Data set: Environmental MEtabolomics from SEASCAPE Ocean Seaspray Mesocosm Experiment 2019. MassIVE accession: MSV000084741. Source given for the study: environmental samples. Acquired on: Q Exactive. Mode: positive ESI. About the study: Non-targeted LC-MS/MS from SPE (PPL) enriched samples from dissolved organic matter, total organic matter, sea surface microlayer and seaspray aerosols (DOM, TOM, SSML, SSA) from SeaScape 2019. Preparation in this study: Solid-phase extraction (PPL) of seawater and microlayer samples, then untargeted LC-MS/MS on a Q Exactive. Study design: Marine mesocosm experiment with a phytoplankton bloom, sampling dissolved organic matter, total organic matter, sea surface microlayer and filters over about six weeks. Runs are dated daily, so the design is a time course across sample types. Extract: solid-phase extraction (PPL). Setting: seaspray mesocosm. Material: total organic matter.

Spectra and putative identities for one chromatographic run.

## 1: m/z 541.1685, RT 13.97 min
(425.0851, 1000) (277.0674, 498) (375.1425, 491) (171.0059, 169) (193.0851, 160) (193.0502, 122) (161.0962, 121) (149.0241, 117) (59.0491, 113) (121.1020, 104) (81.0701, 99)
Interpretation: C26H30NaO11+; most likely C26H30O11 as [M+Na]+. No structure assigned. Likely class: Carboxylic acids and derivatives.
Annotated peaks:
- 59.0491 C3H7O+
- 81.0701 C6H9+
- 121.1020 C9H13+
- 149.0241 C8H5O3+
- 161.0962 C11H13O+
- 193.0502 C10H9O4+
- 193.0851 C11H13O3+
- 277.0674 C12H14NaO6+
- 375.1425 C18H24NaO7+ loss of C8H6O4
- 425.0851 C20H18NaO9+ loss of C6H12O2

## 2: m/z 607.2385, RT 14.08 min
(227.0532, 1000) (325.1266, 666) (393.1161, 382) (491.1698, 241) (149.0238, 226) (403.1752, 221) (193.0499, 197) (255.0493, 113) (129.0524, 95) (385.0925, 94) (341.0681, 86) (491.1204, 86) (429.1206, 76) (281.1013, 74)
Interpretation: Not annotated.

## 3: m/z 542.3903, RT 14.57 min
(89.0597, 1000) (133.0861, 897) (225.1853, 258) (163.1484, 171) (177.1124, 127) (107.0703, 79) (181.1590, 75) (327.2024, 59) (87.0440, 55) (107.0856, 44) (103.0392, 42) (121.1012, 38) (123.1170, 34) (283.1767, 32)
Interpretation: C26H56NO10+; most likely C26H52O10 as [M+NH4]+. No structure assigned.
Annotated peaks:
- 87.0440 C4H7O2+
- 89.0597 C4H9O2+
- 103.0392 C4H7O3+
- 107.0703 C4H11O3+
- 107.0856 C8H11+
- 133.0861 C6H13O3+
- 163.1484 C12H19+
- 177.1124 C8H17O4+
- 181.1590 C12H21O+
- 225.1853 C14H25O2+
- 327.2024 C14H31O8+

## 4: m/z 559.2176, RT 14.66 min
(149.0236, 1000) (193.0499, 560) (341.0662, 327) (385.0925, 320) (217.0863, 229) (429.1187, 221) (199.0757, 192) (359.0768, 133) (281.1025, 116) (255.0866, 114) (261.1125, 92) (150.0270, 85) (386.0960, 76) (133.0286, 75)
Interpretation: Not annotated.

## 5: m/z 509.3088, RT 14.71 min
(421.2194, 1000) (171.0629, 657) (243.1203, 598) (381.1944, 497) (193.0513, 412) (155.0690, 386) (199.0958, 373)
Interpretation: C26H46NaO8+; most likely C26H46O8 as [M+Na]+. No structure assigned. Another ion of the same compound would help confirm this.
Annotated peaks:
- 171.0629 C6H12NaO4+
- 199.0958 C10H15O4+
- 243.1203 C10H20NaO5+
- 421.2194 C21H34NaO7+ loss of C5H12O

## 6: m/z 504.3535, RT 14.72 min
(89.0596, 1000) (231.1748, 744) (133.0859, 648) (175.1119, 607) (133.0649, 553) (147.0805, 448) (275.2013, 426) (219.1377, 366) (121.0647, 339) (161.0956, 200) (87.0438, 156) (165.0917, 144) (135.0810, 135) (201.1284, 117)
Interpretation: C26H50NO8+; most likely C26H46O8 as [M+NH4]+. No structure assigned.
Annotated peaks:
- 87.0438 C4H7O2+
- 89.0596 C4H9O2+
- 121.0647 C8H9O+
- 133.0649 C9H9O+
- 133.0859 C6H13O3+
- 135.0810 C9H11O+
- 147.0805 C10H11O+
- 161.0956 C11H13O+
- 165.0917 C10H13O2+
- 175.1119 C12H15O+
- 201.1284 C14H17O+
- 219.1377 C14H19O2+
- 231.1748 C16H23O+
- 275.2013 C18H27O2+

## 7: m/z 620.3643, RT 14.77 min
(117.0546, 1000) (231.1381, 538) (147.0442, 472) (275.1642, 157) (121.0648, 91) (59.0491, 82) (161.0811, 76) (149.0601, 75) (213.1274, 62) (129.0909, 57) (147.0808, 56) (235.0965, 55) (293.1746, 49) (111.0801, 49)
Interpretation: C30H54NO12+; most likely C30H50O12 as [M+NH4]+. No structure assigned.
Annotated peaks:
- 59.0491 C3H7O+
- 111.0801 C7H11O+
- 117.0546 C5H9O3+
- 121.0648 C8H9O+
- 129.0909 C7H13O2+
- 147.0442 C9H7O2+
- 147.0808 C10H11O+
- 149.0601 C9H9O2+
- 161.0811 C7H13O4+
- 213.1274 C15H17O+
- 231.1381 C15H19O2+
- 235.0965 C13H15O4+
- 275.1642 C17H23O3+
- 293.1746 C17H25O4+

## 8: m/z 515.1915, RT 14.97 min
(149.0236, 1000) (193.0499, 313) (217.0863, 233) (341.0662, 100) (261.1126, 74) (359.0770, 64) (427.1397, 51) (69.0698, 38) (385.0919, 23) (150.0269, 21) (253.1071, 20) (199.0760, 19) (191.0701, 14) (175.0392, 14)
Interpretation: Best ion formula, uncertain: C27H31O10+.
Annotated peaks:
- 149.0236 C8H5O3+
- 193.0499 C10H9O4+
- 217.0863 C13H13O3+
- 261.1126 C15H17O4+
- 341.0662 C18H13O7+ loss of C9H18O3
- 359.0770 C18H15O8+ loss of C9H16O2
- 427.1397 C23H23O8+ loss of C4H8O2

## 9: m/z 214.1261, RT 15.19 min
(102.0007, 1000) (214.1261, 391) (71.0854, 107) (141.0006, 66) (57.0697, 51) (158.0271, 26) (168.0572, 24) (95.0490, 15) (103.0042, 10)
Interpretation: Ion formula C11H20NOS+; adduct and structure open.
Annotated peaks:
- 57.0697 C4H9+ loss of C7H11NOS
- 71.0854 C5H11+ loss of C6H9NOS
- 102.0007 C3H4NOS+ loss of C8H16
- 214.1261 precursor

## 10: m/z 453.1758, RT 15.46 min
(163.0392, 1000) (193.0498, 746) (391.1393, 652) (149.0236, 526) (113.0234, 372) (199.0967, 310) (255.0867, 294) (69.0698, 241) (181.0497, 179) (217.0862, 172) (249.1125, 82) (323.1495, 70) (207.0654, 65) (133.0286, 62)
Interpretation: C22H29O10+; most likely C22H28O10 as [M+H]+. No structure assigned.
Annotated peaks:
- 69.0698 C5H9+
- 113.0234 C5H5O3+
- 133.0286 C8H5O2+
- 149.0236 C8H5O3+
- 163.0392 C9H7O3+
- 181.0497 C9H9O4+
- 193.0498 C10H9O4+
- 199.0967 C10H15O4+
- 207.0654 C11H11O4+
- 217.0862 C13H13O3+
- 249.1125 C14H17O4+
- 255.0867 C12H15O6+ loss of C10H14O4
- 323.1495 C17H23O6+ loss of C5H6O4
- 391.1393 C20H23O8+ loss of C2H6O2

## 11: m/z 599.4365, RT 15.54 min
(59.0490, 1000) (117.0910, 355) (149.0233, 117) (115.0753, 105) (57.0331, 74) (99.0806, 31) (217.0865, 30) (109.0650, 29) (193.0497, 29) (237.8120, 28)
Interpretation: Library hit: PPG (10); C30H62O11; [M+H]+; CC(O)COC(C)COC(C)COC(C)COC(C)COC(C)COC(C)COC(C)COC(C)COC(C)CO. Compound class: Organooxygen compounds.
Annotated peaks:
- 57.0331 C3H5O+
- 59.0490 C3H7O+
- 99.0806 C6H11O+
- 115.0753 C6H11O2+
- 117.0910 C6H13O2+

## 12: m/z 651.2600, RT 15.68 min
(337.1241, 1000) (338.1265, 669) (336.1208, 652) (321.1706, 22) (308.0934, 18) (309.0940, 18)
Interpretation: Unassigned.

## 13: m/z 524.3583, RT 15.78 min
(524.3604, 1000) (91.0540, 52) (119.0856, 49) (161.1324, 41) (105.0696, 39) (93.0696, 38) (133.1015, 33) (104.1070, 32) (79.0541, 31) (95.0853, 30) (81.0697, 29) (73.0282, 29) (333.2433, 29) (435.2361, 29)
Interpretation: Ion formula C29H50NO7+; adduct and structure open.
Annotated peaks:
- 73.0282 C3H5O2+
- 79.0541 C6H7+
- 81.0697 C6H9+
- 91.0540 C7H7+
- 93.0696 C7H9+
- 95.0853 C7H11+
- 104.1070 C5H14NO+
- 105.0696 C8H9+
- 119.0856 C9H11+
- 133.1015 C10H13+
- 161.1324 C12H17+
- 333.2433 C21H33O3+ loss of C8H17NO4
- 524.3604 precursor

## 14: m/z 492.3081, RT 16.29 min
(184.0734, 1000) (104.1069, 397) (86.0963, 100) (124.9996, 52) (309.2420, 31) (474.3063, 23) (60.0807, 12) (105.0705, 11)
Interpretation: Lipid: LPC 16:2 (C24H46NO7P, [M+H]+).
Annotated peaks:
- 86.0963 C5H12N+
- 104.1069 C5H14NO+
- 124.9996 C2H6O4P+
- 184.0734 C5H15NO4P+

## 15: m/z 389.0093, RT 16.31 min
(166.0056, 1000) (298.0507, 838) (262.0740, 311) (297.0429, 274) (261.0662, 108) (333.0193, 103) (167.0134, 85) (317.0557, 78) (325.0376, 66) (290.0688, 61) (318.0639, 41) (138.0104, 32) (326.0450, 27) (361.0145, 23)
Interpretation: C18H11Cl2N2O4+; most likely C18H10Cl2N2O4 as [M+H]+. No structure assigned.
Annotated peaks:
- 166.0056 C8H5ClNO+
- 261.0662 C16H9N2O2+ loss of C2H2Cl2O2
- 262.0740 C16H10N2O2+•
- 297.0429 C16H10ClN2O2+ loss of C2HClO2
- 298.0507 C16H11ClN2O2+•
- 325.0376 C17H10ClN2O3+ loss of CHClO
- 333.0193 C16H11Cl2N2O2+ loss of C2O2

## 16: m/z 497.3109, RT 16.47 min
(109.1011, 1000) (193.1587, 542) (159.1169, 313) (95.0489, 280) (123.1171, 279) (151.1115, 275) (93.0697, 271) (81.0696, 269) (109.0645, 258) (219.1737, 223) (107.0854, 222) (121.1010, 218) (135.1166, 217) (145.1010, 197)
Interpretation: Ion formula C27H45O8+; adduct and structure open.
Annotated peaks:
- 81.0696 C6H9+
- 93.0697 C7H9+
- 95.0489 C6H7O+
- 107.0854 C8H11+
- 109.0645 C7H9O+
- 109.1011 C8H13+
- 121.1010 C9H13+
- 123.1171 C9H15+
- 135.1166 C10H15+
- 145.1010 C11H13+
- 151.1115 C10H15O+
- 159.1169 C12H15+
- 193.1587 C13H21O+
- 219.1737 C15H23O+

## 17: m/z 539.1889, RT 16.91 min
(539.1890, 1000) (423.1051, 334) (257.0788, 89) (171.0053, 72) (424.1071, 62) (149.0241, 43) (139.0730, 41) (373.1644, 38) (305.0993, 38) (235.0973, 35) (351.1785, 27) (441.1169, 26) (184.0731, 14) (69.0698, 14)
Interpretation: C27H32NaO10+; most likely C27H32O10 as [M+Na]+. No structure assigned. Likely class: Benzene and substituted derivatives.
Annotated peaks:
- 69.0698 C5H9+
- 139.0730 C6H12NaO2+
- 149.0241 C8H5O3+
- 235.0973 C13H15O4+
- 257.0788 C13H14NaO4+
- 305.0993 C14H18NaO6+
- 373.1644 C21H25O6+ loss of C6H7NaO4
- 423.1051 C21H20NaO8+ loss of C6H12O2
- 539.1890 precursor

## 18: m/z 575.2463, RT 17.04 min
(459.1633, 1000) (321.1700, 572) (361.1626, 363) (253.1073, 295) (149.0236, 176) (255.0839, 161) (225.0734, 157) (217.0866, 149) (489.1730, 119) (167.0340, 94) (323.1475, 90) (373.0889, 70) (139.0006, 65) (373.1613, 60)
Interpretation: C28H40NaO11+; most likely C28H40O11 as [M+Na]+. No structure assigned.
Annotated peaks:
- 139.0006 C4H4NaO4+
- 149.0236 C8H5O3+
- 167.0340 C8H7O4+
- 217.0866 C13H13O3+
- 225.0734 C9H14NaO5+
- 253.1073 C13H17O5+
- 255.0839 C10H16NaO6+
- 321.1700 C18H25O5+
- 323.1475 C15H24NaO6+
- 361.1626 C18H26NaO6+
- 373.0889 C17H18NaO8+
- 373.1613 C19H26NaO6+
- 459.1633 C22H28NaO9+ loss of C6H12O2
- 489.1730 C23H30NaO10+ loss of C5H10O

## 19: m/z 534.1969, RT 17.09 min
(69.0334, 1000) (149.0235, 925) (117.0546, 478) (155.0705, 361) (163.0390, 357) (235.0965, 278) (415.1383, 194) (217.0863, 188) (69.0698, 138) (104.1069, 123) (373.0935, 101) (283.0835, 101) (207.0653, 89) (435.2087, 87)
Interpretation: C26H32NO11+; most likely C26H28O11 as [M+NH4]+. No structure assigned.
Annotated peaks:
- 69.0334 C4H5O+
- 69.0698 C5H9+
- 117.0546 C5H9O3+
- 149.0235 C8H5O3+
- 155.0705 C8H11O3+
- 163.0390 C9H7O3+
- 207.0653 C11H11O4+
- 217.0863 C13H13O3+
- 235.0965 C13H15O4+
- 283.0835 C16H13NO4+•
- 415.1383 C22H23O8+ loss of C4H9NO3

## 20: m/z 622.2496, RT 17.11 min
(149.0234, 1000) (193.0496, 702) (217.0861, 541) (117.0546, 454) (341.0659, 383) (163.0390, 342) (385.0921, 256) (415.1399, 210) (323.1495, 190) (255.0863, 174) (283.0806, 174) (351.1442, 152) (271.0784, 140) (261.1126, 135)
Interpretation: C30H40NO13+; most likely C30H36O13 as [M+NH4]+. No structure assigned. Likely class: Carboxylic acids and derivatives.
Annotated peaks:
- 117.0546 C5H9O3+
- 149.0234 C8H5O3+
- 163.0390 C9H7O3+
- 193.0496 C10H9O4+
- 217.0861 C13H13O3+
- 255.0863 C12H15O6+
- 261.1126 C15H17O4+
- 283.0806 C13H15O7+
- 323.1495 C17H23O6+
- 341.0659 C18H13O7+
- 351.1442 C18H23O7+
- 385.0921 C20H17O8+
- 415.1399 C22H23O8+

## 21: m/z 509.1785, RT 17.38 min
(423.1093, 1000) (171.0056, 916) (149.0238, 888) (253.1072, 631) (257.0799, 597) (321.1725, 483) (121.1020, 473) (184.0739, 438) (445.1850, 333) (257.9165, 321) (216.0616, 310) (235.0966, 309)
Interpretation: Unknown.

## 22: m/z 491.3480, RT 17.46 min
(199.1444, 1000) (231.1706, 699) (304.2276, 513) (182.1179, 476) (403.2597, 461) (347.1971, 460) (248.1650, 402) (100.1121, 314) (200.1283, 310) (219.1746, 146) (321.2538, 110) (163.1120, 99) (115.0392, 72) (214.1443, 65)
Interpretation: C28H47N2O5+; most likely C28H46N2O5 as [M+H]+. No structure assigned.
Chance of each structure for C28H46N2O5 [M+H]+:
- COC(=O)CCC(=O)NCCCCCCNC(=O)CCc1cc(C(C)(C)C)c(O)c(C(C)(C)C)c1 (in silico) (0.13)
- not listed (0.87)
Annotated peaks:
- 100.1121 C6H14N+
- 115.0392 C5H7O3+
- 163.1120 C11H15O+
- 182.1179 C10H16NO2+
- 199.1444 C10H19N2O2+
- 200.1283 C10H18NO3+
- 214.1443 C11H20NO3+
- 219.1746 C15H23O+
- 231.1706 C11H23N2O3+
- 248.1650 C15H22NO2+
- 304.2276 C19H30NO2+ loss of C9H17NO3
- 321.2538 C19H33N2O2+ loss of C9H14O3
- 347.1971 C19H27N2O4+ loss of C9H20O
- 403.2597 C23H35N2O4+ loss of C5H12O

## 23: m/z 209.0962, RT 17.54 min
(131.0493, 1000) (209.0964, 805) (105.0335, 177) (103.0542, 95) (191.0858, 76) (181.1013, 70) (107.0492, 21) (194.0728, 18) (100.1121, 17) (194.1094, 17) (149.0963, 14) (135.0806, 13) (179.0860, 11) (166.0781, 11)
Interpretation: Neutral formula C15H12O ([M+H]+); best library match Chalcone, SMILES c1cccc(C=CC(=O)c2ccccc2)c1.
Annotated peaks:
- 103.0542 C8H7+ from *C=Cc1ccccc1
- 105.0335 C7H5O+ benzoyl
- 131.0493 C9H7O+ loss of C6H6
- 181.1013 C14H13+ loss of CO
- 191.0858 C15H11+ loss of H2O
- 209.0964 precursor

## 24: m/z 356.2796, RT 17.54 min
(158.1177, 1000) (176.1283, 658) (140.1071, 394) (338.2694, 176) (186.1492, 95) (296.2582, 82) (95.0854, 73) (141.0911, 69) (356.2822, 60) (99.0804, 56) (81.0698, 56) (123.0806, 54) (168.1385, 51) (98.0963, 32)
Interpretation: Level 3: related to the [M+H]+ ion of a known compound, CC(C)CC1NC(=O)CCCCCCCC(C)OC(=O)CC1O, with +C2H4 (+28.0313 Da). Ion C20H38NO4+, neutral C20H37NO4. Treat the relationship as a lead only.
Annotated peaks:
- 123.0806 C8H11O+
- 140.1071 C8H14NO+
- 158.1177 C8H16NO2+ loss of C12H22O2
- 168.1385 C10H18NO+ loss of C10H20O3
- 176.1283 C8H18NO3+ loss of C12H20O
- 186.1492 C10H20NO2+ loss of C10H18O2
- 338.2694 C20H36NO3+ loss of H2O
- 356.2822 precursor

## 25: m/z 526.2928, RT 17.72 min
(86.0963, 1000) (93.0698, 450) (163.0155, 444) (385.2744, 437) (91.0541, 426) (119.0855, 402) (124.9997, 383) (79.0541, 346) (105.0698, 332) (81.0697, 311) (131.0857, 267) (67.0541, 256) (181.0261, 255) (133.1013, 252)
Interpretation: Ion formula C27H45NO7P+; adduct and structure open. Likely class: Glycerophospholipids.
Annotated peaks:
- 67.0541 C5H7+
- 79.0541 C6H7+
- 81.0697 C6H9+
- 86.0963 C5H12N+
- 91.0541 C7H7+
- 93.0698 C7H9+
- 105.0698 C8H9+
- 119.0855 C9H11+
- 124.9997 C2H6O4P+
- 131.0857 C10H11+
- 133.1013 C10H13+
- 163.0155 C5H8O4P+
- 181.0261 C5H10O5P+
- 385.2744 C25H37O3+ loss of C2H8NO4P

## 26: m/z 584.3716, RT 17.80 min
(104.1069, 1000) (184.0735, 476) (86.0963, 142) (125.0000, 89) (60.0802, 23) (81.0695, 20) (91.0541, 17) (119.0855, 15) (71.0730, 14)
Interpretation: Fragments are those of a lysophosphatidylcholine. Mass fits LPC 23:5, C31H54NO7P, as [M+H]+.
Annotated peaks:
- 86.0963 C5H12N+
- 104.1069 C5H14NO+
- 125.0000 C2H6O4P+
- 184.0735 C5H15NO4P+

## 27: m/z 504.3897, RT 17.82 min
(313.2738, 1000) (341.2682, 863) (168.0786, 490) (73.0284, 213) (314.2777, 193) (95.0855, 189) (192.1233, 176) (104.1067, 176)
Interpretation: Formula only (level 4): ion C27H54NO7+; adduct uncertain.
Annotated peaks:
- 73.0284 C3H5O2+
- 95.0855 C7H11+
- 168.0786 C9H12O3+•
- 192.1233 C8H18NO4+
- 313.2738 C19H37O3+ loss of C8H17NO4
- 341.2682 C20H37O4+ loss of C7H17NO3

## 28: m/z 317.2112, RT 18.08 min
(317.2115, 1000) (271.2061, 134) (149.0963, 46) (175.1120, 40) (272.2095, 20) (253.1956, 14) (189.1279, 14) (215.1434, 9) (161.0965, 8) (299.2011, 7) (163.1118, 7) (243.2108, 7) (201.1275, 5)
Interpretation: Ion formula C20H29O3+; adduct and structure open. Likely class: Prenol lipids.
Annotated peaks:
- 149.0963 C10H13O+ loss of C10H16O2
- 161.0965 C11H13O+ loss of C9H16O2
- 163.1118 C11H15O+ loss of C9H14O2
- 175.1120 C12H15O+ loss of C8H14O2
- 189.1279 C13H17O+ loss of C7H12O2
- 215.1434 C15H19O+ loss of C5H10O2
- 243.2108 C18H27+ loss of C2H2O3
- 253.1956 C19H25+ loss of CH2O2 + H2O
- 271.2061 C19H27O+ loss of CH2O2
- 299.2011 C20H27O2+ loss of H2O
- 317.2115 precursor

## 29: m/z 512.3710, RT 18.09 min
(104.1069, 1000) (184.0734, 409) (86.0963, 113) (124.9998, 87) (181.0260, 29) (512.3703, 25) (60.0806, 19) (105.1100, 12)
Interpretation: Ion formula C25H55NO7P+; adduct and structure open. Likely class: Glycerophospholipids.
Annotated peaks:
- 86.0963 C5H12N+
- 104.1069 C5H14NO+
- 124.9998 C2H6O4P+
- 184.0734 C5H15NO4P+
- 512.3703 precursor

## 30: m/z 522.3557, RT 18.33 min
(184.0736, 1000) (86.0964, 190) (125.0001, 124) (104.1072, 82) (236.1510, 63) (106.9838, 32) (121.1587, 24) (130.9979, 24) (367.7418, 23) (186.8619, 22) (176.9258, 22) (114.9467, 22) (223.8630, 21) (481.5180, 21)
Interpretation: Fragments are those of a lysophosphatidylcholine. Mass fits LPC 18:1, C26H52NO7P, as [M+H]+.
Annotated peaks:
- 86.0964 C5H12N+
- 104.1072 C5H14NO+
- 125.0001 C2H6O4P+
- 184.0736 C5H15NO4P+
